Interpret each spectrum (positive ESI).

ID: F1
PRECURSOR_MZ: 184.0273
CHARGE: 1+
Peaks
#1 mz=138.0223 int=999 "C3H8NO3S+ (CH2O2 lost)"
#2 mz=124.0869 int=132
#3 mz=120.0118 int=229 "C3H6NO2S+ (CH2O2 + H2O lost)"
#4 mz=110.0706 int=65
#5 mz=102.0552 int=44 "C4H8NO2+ (H2O3S lost)"
#6 mz=95.0603 int=125
#7 mz=93.0543 int=71 "C3H9O3+ (CHNO2S lost)"
#8 mz=88.0397 int=62 "C3H6NO2+ (CH4O3S lost)"
#9 mz=84.0446 int=85 "C4H6NO+ (H4O4S lost)"
#10 mz=82.0650 int=90
#11 mz=82.0531 int=49
#12 mz=75.0441 int=74 "C3H7O2+"
#13 mz=74.0603 int=102 "C3H8NO+"
#14 mz=57.0571 int=68
Result: Likely formula C4H9NO5S ([M+H]+, ion C4H10NO5S+). Likely class: Carboxylic acids and derivatives. Retention time: 146 s.

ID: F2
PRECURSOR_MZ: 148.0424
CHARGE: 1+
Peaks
#1 mz=148.0427 int=96 "precursor"
#2 mz=119.0161 int=196 "C4H7O2S+ (CH3N lost)"
#3 mz=105.0005 int=221 "C3H5O2S+ (C2H5N lost)"
#4 mz=104.0331 int=44
#5 mz=103.0403 int=54
#6 mz=102.0373 int=999 "C4H8NS+ (CH2O2 lost)"
#7 mz=88.0393 int=117 "C3H6NO2+ (C2H4S lost)"
#8 mz=86.9900 int=489 "C3H3OS+ (C2H7NO lost)"
#9 mz=77.0056 int=60 "C2H5OS+ (C3H5NO lost)"
#10 mz=73.0286 int=88 "C3H5O2+ (C2H5NS lost)"
#11 mz=58.9949 int=317 "C2H3S+ (C3H7NO2 lost)"
#12 mz=57.9872 int=37
Result: Likely formula C5H9NO2S ([M+H]+, ion C5H10NO2S+). Retention time: 155 s.

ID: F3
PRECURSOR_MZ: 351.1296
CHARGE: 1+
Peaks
#1 mz=351.1306 int=109 "precursor"
#2 mz=307.1401 int=60 "C14H19N4O4+ (CO2 lost)"
#3 mz=306.1284 int=169
#4 mz=305.1247 int=999 "C14H17N4O4+ (CH2O2 lost)"
#5 mz=261.1347 int=113 "C13H17N4O2+ (C2H2O4 lost)"
#6 mz=259.1192 int=150 "C13H15N4O2+ (C2H4O4 lost)"
Result: Likely formula C15H18N4O6 ([M+H]+, ion C15H19N4O6+). Retention time: 156 s.

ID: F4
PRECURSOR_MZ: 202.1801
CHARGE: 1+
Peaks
#1 mz=202.1805 int=400 "precursor"
#2 mz=123.1172 int=37 "C9H15+ (C2H9NO2 lost)"
#3 mz=114.9714 int=34
#4 mz=103.0944 int=71
#5 mz=102.0915 int=999 "C5H12NO+"
#6 mz=85.0647 int=149 "C5H9O+"
#7 mz=84.0802 int=83 "C5H10N+ tetrahydropyridinium (piperidine type)"
#8 mz=62.0598 int=111 "C2H8NO+"
Result: Level 2: 4-Hydroxy-1-(2-hydroxyethyl)-2,2,6,6-tetramethylpiperidine | C11H23NO2 | [M+H]+ | C1(C)(C)CC(O)CC(C)(C)N1CCO Stereochemistry is not determined. Retention time: 159 s.

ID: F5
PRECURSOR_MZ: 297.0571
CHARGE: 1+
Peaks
#1 mz=168.0149 int=74 "C4H10NO2S2+"
#2 mz=162.0222 int=185 "C5H8NO3S+"
#3 mz=136.0430 int=78 "C4H10NO2S+"
#4 mz=136.0231 int=37
#5 mz=135.0303 int=51
#6 mz=134.0271 int=999 "C4H8NO2S+"
#7 mz=130.0502 int=54 "C5H8NO3+"
#8 mz=102.0549 int=36
#9 mz=88.0394 int=169 "C3H6NO2+"
#10 mz=88.0216 int=294 "C3H6NS+"
Result: Likely formula C9H16N2O5S2 ([M+H]+, ion C9H17N2O5S2+). Retention time: 160 s.
Structure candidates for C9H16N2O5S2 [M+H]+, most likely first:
  15% CNC(CSSCC(C(=O)O)N(C)C=O)C(=O)O (in silico)
  85% not listed

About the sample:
Species: Pseudomonas aeruginosa
Acquired on: maXis
Preparation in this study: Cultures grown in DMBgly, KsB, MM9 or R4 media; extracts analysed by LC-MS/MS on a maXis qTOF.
Sample: strain: TUEPA; medium: DMBgly
Data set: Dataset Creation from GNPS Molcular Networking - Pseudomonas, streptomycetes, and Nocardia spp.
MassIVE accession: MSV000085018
